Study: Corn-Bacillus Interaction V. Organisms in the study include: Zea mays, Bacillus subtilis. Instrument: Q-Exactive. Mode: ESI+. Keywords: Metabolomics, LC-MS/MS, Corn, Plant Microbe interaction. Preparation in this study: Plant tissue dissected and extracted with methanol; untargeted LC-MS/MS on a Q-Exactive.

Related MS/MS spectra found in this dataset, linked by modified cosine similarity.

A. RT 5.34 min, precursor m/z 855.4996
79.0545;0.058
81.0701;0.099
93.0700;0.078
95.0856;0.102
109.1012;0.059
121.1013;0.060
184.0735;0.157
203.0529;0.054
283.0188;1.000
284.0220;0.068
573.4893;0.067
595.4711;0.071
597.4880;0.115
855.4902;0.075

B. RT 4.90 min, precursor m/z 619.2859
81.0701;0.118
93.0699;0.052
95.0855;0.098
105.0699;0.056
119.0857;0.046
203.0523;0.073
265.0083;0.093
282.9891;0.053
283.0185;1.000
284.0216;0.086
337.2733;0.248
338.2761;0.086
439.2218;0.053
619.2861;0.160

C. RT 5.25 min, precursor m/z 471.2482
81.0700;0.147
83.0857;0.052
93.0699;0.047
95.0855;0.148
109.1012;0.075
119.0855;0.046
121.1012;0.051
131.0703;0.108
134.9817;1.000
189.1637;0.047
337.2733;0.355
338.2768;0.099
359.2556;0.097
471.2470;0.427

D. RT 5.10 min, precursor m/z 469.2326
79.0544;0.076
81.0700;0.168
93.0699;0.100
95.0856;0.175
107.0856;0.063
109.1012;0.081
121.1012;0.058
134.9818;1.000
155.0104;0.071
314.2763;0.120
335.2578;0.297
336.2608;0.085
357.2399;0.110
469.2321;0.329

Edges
A = B +C16H28O (236.2137)
B = C +C5H8O5 (148.0377)
C = D +H2 (2.0156)

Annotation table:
B: Lipid LPI 18:2 (C27H49O12P, [M+Na]+); chains and positions are not fixed.
A: Lipid PI 34:3 (C43H77O13P, [M+Na]+); chains and positions are not fixed. Another ion of the same compound would help confirm this.
C: Peaks explained: 337.2733 C21H37O3+, 134.9817 CH5NaO4P+. C22H41NaO7P+; most likely C22H41O7P as [M+Na]+. No structure assigned.
D: C22H39NaO7P+; most likely C22H39O7P as [M+Na]+. No structure assigned.
